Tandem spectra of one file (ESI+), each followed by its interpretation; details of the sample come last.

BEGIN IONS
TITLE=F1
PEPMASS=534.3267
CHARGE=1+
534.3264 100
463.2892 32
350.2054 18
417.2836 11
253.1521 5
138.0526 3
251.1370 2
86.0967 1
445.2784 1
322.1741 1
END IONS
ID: Assigned ions: 463.2892 C22H40N4NaO5+, 417.2836 C21H38N4NaO3+, 350.2054 C16H29N3NaO4+, 253.1521 C11H22N2NaO3+, 251.1370 C11H20N2NaO3+, 138.0526 C5H9NNaO2+. Likely formula C25H45N5O6 ([M+Na]+, ion C25H45N5NaO6+). Class: Polypeptides. (p = 0.99). Eluted at 2.4 min.

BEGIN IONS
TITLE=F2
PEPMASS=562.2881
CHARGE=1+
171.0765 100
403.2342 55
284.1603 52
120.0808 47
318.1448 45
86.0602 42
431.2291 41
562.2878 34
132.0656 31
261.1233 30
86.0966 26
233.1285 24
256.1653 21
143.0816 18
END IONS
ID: Fragment formulas: 284.1603 C13H22N3O4+, 171.0765 C7H11N2O3+, 120.0808 C8H10N+. Likely formula C27H39N5O8 ([M+H]+, ion C27H40N5O8+). Class: Carboxylic acids and derivatives. (p = 0.98). Eluted at 2.4 min.

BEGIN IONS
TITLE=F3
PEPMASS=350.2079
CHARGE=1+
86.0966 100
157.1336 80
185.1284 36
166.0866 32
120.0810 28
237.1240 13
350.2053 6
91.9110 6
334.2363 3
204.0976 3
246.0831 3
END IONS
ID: The ion is C18H28N3O4+. Class: Polypeptides. (p = 1.00) May be an in-source fragment of F1. Eluted at 2.5 min.

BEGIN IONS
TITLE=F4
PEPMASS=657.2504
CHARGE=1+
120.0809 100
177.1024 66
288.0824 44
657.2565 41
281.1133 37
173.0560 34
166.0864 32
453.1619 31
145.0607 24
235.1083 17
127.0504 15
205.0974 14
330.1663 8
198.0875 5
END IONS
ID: Likely formula C30H36N6O11 ([M+H]+, ion C30H37N6O11+). Class: Polypeptides. (p = 0.96). Eluted at 2.5 min.
Structure candidates for C30H36N6O11 [M+H]+, most likely first: NCC(=O)NC(Cc1ccccc1)C(=O)NC(CC(=O)O)C(=O)NCC(=O)NC(CC(=O)O)C(=O)NC(Cc1ccccc1)C(=O)O (in silico) (0.20); NC(Cc1ccccc1)C(=O)NCC(=O)NC(CC(=O)O)C(=O)NCC(=O)NC(CC(=O)O)C(=O)NC(Cc1ccccc1)C(=O)O (in silico) (0.03); not listed (0.77)

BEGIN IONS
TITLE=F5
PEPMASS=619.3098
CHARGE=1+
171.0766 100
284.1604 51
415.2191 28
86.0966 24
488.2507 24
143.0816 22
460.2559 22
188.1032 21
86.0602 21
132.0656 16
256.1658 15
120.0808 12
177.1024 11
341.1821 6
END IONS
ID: Main product ions: 488.2507 C24H34N5O6+, 415.2191 C18H31N4O7+, 284.1604 C13H22N3O4+, 171.0766 C7H11N2O3+, 143.0816 C6H11N2O2+, 86.0966 C5H12N+. Likely formula C29H42N6O9 ([M+H]+, ion C29H43N6O9+). Class: Carboxylic acids and derivatives. (p = 1.00). Eluted at 2.5 min.
Structure candidates for C29H42N6O9 [M+H]+, most likely first: CC(C)CC(NC(=O)CNC(=O)C1CC(O)CN1C(=O)C(Cc1ccccc1)NC(=O)CN)C(=O)N1CC(O)CC1C(=O)O (in silico) (0.12); CCC(C)C(NC(=O)CNC(=O)C1CC(O)CN1C(=O)C(Cc1ccccc1)NC(=O)CN)C(=O)N1CC(O)CC1C(=O)O (in silico) (0.03); not listed (0.85)

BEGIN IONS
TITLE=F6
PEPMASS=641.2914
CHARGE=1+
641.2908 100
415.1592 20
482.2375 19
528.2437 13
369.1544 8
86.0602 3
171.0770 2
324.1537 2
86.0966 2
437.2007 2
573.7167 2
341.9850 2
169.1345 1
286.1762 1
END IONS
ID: Likely formula C29H42N6O9 ([M+Na]+, ion C29H42N6NaO9+). Class: Carboxylic acids and derivatives. (p = 0.98). Eluted at 2.5 min.

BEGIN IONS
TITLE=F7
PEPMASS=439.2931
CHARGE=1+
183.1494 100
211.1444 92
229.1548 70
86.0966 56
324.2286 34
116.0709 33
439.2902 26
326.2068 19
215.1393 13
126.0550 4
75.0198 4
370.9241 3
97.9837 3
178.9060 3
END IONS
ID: Fragments: 229.1548 C11H21N2O3+, 211.1444 C11H19N2O2+, 183.1494 C10H19N2O+. Likely formula C22H38N4O5 ([M+H]+, ion C22H39N4O5+). Class: Polypeptides. (p = 1.00). Eluted at 2.6 min.
Structure candidates for C22H38N4O5 [M+H]+, most likely first: CC(C)CC(N)C(=O)N1CCCC1C(=O)NC(CC(C)C)C(=O)N1CCCC1C(=O)O (in silico) (0.07); CCC(C)C(N)C(=O)N1CCCC1C(=O)NC(CC(C)C)C(=O)N1CCCC1C(=O)O (in silico) (0.04); CCC(C)C(NC(=O)C1CCCN1C(=O)C(N)CC(C)C)C(=O)N1CCCC1C(=O)O (in silico) (0.03); not listed (0.86)

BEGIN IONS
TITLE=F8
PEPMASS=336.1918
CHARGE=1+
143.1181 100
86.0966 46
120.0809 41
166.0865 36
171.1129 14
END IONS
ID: Assigned ions: 143.1181 C7H15N2O+, 120.0809 C8H10N+, 86.0966 C5H12N+. Likely formula C17H25N3O4 ([M+H]+, ion C17H26N3O4+). (p = 1.00). Eluted at 2.6 min.
Structure candidates for C17H25N3O4 [M+H]+, most likely first: Gly-Leu-Phe, CC(C)CC(NC(=O)CN)C(=O)NC(Cc1ccccc1)C(=O)O (0.20); Leu-Gly-Phe, CC(C)CC(N)C(=O)NCC(=O)NC(Cc1ccccc1)C(=O)O (0.05); Val-Ala-Phe, CC(NC(=O)C(N)C(C)C)C(=O)NC(Cc1ccccc1)C(=O)O (0.04); not listed (0.71)

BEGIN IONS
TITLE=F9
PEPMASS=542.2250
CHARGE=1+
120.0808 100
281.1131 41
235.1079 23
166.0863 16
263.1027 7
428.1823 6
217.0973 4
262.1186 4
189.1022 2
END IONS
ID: Likely formula C26H31N5O8 ([M+H]+, ion C26H32N5O8+). (p = 1.00). Eluted at 2.6 min.

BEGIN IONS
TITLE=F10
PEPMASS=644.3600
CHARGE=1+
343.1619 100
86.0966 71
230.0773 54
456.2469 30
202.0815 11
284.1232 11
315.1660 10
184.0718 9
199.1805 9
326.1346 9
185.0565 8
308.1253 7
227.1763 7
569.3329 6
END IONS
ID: Main product ions: 343.1619 C14H23N4O6+, 230.0773 C8H12N3O5+, 86.0966 C5H12N+. Likely formula C28H49N7O10 ([M+H]+, ion C28H50N7O10+). (p = 0.98). Eluted at 2.6 min.

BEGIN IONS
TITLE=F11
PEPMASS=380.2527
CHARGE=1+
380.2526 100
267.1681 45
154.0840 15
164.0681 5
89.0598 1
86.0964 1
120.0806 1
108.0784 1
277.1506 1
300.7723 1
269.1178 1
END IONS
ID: Likely formula C18H35N3O4 ([M+Na]+, ion C18H35N3NaO4+). (p = 0.99). Eluted at 2.6 min.
Structure candidates for C18H35N3O4 [M+Na]+, most likely first: Leu-Ile-Ile, CCC(C)C(NC(=O)C(NC(=O)C(N)CC(C)C)C(C)CC)C(=O)O (0.04); Leu-Leu-Ile, CCC(C)C(NC(=O)C(CC(C)C)NC(=O)C(N)CC(C)C)C(=O)O (0.04); Leu-leu-leu, CC(C)CC(N)C(=O)NC(CC(C)C)C(=O)NC(CC(C)C)C(=O)O (0.04); Ile-Leu-Ile, CCC(C)C(N)C(=O)NC(CC(C)C)C(=O)NC(C(=O)O)C(C)CC (0.03); not listed (0.85)

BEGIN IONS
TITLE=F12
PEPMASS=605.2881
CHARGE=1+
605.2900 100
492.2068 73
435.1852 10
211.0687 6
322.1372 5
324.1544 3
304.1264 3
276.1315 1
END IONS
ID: Assigned ions: 492.2068 C20H31N5NaO8+, 322.1372 C13H21N3NaO5+, 211.0687 C7H12N2NaO4+. Likely formula C26H42N6O9 ([M+Na]+, ion C26H42N6NaO9+). Class: Polypeptides. (p = 0.97). Eluted at 2.7 min.

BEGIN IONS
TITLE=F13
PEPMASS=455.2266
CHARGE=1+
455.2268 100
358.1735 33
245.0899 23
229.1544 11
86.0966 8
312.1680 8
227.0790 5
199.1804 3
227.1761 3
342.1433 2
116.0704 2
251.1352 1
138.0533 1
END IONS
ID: Peaks explained: 358.1735 C17H25N3NaO4+, 245.0899 C11H14N2NaO3+. Likely formula C22H32N4O5 ([M+Na]+, ion C22H32N4NaO5+). (p = 0.99). Eluted at 2.7 min.

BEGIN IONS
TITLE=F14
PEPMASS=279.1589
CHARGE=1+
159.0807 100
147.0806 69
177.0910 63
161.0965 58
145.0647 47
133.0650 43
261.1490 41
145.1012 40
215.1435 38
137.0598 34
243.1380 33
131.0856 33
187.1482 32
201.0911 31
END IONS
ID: The ion is best explained as C16H23O4+. Eluted at 2.7 min.

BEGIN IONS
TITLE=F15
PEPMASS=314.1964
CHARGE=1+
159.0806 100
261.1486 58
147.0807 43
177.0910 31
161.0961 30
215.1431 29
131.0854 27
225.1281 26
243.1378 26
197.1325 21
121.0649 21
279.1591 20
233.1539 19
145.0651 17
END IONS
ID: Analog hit: Palitantin | CCCC=CC=CC1CC(O)C(O)C(=O)C1CO | [M+NH4]+ | delta +42.0106 | +C2H2O. 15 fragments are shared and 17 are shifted. Formula C16H24O5, [M+NH4]+. The scaffold is a hypothesis. Eluted at 2.7 min.

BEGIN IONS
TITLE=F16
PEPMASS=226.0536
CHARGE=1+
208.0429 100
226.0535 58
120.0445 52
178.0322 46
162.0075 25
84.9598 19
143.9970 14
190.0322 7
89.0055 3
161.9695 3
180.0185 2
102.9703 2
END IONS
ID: Likely formula C10H11NO3S ([M+H]+, ion C10H12NO3S+). (p = 0.94). Eluted at 2.7 min.
Structure candidates for C10H11NO3S [M+H]+, most likely first: OCC1N=C(c2ccccc2O)SC1O (in silico) (0.05); Oc1ccccc1C1=NC(C(O)O)CS1 (in silico) (0.04); OCC1(O)CSC(c2ccccc2O)=N1 (in silico) (0.03); not listed (0.88)

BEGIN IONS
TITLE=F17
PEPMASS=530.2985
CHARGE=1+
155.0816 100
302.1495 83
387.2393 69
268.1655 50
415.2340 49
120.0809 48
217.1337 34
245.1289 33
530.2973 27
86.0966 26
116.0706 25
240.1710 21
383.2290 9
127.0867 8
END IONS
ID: Main product ions: 302.1495 C16H20N3O3+, 155.0816 C7H11N2O2+. Likely formula C27H39N5O6 ([M+H]+, ion C27H40N5O6+). Class: Polypeptides. (p = 1.00). Eluted at 2.8 min.
Structure candidates for C27H39N5O6 [M+H]+, most likely first: CCC(C)C(NC(=O)CNC(=O)C1CCCN1C(=O)C(N)Cc1ccccc1)C(=O)N1CCCC1C(=O)O (in silico) (0.13); CC(C)CC(NC(=O)CNC(=O)C1CCCN1C(=O)C(N)Cc1ccccc1)C(=O)N1CCCC1C(=O)O (in silico) (0.06); not listed (0.81)

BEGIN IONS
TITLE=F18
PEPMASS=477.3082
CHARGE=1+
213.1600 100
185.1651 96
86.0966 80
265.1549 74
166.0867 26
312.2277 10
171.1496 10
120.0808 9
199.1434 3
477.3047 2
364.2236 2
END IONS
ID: Likely formula C25H40N4O5 ([M+H]+, ion C25H41N4O5+). Class: Polypeptides. (p = 1.00). Eluted at 2.8 min.
Structure candidates for C25H40N4O5 [M+H]+, most likely first: CC(C)CC(N)C(=O)NC(C(=O)NC(C(=O)NC(Cc1ccccc1)C(=O)O)C(C)C)C(C)C (in silico) (0.11); CCC(C)C(N)C(=O)NC(C(=O)NC(C(=O)NC(Cc1ccccc1)C(=O)O)C(C)C)C(C)C (in silico) (0.07); not listed (0.82)

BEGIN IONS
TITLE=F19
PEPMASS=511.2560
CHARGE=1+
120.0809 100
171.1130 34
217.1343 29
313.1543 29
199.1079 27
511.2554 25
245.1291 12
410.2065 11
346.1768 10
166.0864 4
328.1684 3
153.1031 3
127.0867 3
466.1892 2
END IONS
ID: Main product ions: 171.1130 C8H15N2O2+, 120.0809 C8H10N+. Likely formula C27H34N4O6 ([M+H]+, ion C27H35N4O6+). Class: Polypeptides. (p = 1.00). Eluted at 2.8 min.
Structure candidates for C27H34N4O6 [M+H]+, most likely first: CC(O)C(N)C(=O)N1CCCC1C(=O)NC(Cc1ccccc1)C(=O)NC(Cc1ccccc1)C(=O)O (in silico) (0.19); not listed (0.81)

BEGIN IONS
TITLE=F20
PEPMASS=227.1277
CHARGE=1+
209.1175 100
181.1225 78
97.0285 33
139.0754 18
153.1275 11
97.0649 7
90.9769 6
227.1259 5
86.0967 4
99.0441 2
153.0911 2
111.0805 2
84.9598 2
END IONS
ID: Main product ions: 209.1175 C12H17O3+, 181.1225 C11H17O2+, 139.0754 C8H11O2+, 97.0285 C5H5O2+. Likely formula C12H18O4 ([M+H]+, ion C12H19O4+). (p = 0.98). Eluted at 2.9 min.

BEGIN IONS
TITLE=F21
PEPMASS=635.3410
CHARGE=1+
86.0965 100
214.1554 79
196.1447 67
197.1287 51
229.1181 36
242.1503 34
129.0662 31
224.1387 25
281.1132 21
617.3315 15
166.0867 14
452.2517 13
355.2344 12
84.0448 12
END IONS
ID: Likely formula C30H46N6O9 ([M+H]+, ion C30H47N6O9+). Class: Carboxylic acids and derivatives. (p = 0.99). Eluted at 2.9 min.

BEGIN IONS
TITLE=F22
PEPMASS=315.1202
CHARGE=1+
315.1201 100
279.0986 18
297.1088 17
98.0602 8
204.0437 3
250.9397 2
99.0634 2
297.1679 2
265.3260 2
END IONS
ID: C14H15N6O3+ fits the precursor and fragments; [M+H]+ of C14H14N6O3. Structure not assigned. Eluted at 3.0 min.

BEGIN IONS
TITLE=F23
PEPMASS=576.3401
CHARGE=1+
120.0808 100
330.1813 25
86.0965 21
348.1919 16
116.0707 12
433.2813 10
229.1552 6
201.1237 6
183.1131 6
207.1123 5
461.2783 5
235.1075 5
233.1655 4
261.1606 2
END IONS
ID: Main product ions: 348.1919 C18H26N3O4+, 330.1813 C18H24N3O3+, 120.0808 C8H10N+, 86.0965 C5H12N+. Likely formula C29H45N5O7 ([M+H]+, ion C29H46N5O7+). Class: Polypeptides. (p = 1.00). Eluted at 3.0 min.
Structure candidates for C29H45N5O7 [M+H]+, most likely first: CCC(C)C(NC(=O)C(CC(C)C)NC(=O)C(CO)NC(=O)C(N)Cc1ccccc1)C(=O)N1CCCC1C(=O)O (in silico) (0.06); CCC(C)C(NC(=O)C(N)Cc1ccccc1)C(=O)NC(CO)C(=O)NC(C(=O)N1CCCC1C(=O)O)C(C)CC (in silico) (0.04); not listed (0.90)

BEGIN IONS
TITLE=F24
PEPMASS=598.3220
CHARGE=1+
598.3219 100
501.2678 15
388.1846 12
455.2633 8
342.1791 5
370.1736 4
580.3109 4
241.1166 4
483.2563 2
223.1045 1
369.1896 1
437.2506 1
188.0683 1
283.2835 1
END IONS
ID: Peaks explained: 501.2678 C24H38N4NaO6+, 388.1846 C18H27N3NaO5+. Likely formula C29H45N5O7 ([M+Na]+, ion C29H45N5NaO7+). Class: Polypeptides. (p = 0.99). Eluted at 3.1 min.

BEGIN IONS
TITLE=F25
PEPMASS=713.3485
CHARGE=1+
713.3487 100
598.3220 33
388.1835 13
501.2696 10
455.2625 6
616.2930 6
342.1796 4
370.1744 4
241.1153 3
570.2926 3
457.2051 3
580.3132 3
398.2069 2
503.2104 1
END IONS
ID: Likely formula C33H50N6O10 ([M+Na]+, ion C33H50N6NaO10+). (p = 0.99). Eluted at 3.1 min.

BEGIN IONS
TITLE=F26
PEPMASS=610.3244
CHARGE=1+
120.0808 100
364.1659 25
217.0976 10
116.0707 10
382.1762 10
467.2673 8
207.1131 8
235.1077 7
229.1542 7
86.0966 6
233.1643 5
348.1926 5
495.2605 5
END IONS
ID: Likely formula C32H43N5O7 ([M+H]+, ion C32H44N5O7+). Class: Polypeptides. (p = 0.99). Eluted at 3.2 min.
Structure candidates for C32H43N5O7 [M+H]+, most likely first: CC(C)CC(NC(=O)C(Cc1ccccc1)NC(=O)C(CO)NC(=O)C(N)Cc1ccccc1)C(=O)N1CCCC1C(=O)O (in silico) (0.14); CCC(C)C(NC(=O)C(Cc1ccccc1)NC(=O)C(CO)NC(=O)C(N)Cc1ccccc1)C(=O)N1CCCC1C(=O)O (in silico) (0.10); not listed (0.76)

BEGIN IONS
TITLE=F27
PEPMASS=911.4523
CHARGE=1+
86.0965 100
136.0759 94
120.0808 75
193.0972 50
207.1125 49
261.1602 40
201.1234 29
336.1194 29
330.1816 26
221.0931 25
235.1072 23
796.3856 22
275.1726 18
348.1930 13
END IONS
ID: Fragment formulas: 136.0759 C8H10NO+, 120.0808 C8H10N+, 86.0965 C5H12N+. Likely formula C44H62N8O13 ([M+H]+, ion C44H63N8O13+). (p = 0.98). Eluted at 3.2 min.

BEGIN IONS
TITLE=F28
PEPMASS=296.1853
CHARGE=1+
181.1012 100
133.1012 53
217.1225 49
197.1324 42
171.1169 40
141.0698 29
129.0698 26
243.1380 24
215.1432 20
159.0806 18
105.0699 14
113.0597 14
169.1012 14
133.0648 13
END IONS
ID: The ion is C16H26NO4+. (p = 0.94). Eluted at 3.6 min.

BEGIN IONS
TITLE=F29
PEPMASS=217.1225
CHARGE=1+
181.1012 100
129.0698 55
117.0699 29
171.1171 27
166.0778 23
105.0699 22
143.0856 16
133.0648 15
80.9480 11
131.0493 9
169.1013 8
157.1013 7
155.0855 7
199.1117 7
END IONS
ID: The ion is C14H17O2+. (p = 1.00). Eluted at 3.6 min.

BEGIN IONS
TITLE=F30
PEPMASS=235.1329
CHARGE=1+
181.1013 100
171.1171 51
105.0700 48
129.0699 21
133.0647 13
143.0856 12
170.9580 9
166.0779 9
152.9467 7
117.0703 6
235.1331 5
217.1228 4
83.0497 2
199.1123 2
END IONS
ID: The ion is C14H19O3+. (p = 1.00). Eluted at 3.6 min.

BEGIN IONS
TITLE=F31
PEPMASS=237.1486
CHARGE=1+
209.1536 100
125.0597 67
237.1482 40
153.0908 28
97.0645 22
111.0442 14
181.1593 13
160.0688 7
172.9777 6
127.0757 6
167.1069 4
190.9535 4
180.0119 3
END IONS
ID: The ion is C14H21O3+. (p = 1.00). Eluted at 3.7 min.

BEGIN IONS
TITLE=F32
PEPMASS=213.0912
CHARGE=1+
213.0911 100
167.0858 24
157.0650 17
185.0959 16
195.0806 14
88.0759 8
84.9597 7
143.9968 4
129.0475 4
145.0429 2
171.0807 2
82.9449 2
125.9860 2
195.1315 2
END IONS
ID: Main product ions: 185.0959 C13H13O+, 167.0858 C13H11+, 157.0650 C11H9O+. The ion is C14H13O2+. (p = 1.00). Eluted at 3.9 min.

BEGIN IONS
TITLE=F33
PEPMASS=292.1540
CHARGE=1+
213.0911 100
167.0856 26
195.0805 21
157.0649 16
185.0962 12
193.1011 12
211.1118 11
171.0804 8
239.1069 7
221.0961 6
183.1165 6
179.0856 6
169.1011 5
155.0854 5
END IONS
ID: Main product ions: 213.0911 C14H13O2+, 167.0856 C13H11+. Likely formula C16H18O4 ([M+NH4]+, ion C16H22NO4+). (p = 0.93). Eluted at 3.9 min.

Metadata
Organism or sample type: Pseudomonas sp. 1606
Instrument: Q Exactive
Preparation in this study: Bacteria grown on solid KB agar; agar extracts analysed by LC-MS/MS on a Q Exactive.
Study design: Interaction between Pseudomonas sp. 1606 and Bacillus velezensis FZB42 grown on solid KB medium. Monocultures, co-cultures with FZB42 and mutants, and interaction areas were sampled at 24 h and 48 h.
Time: 48 h
Title: Pseud Bac interaction
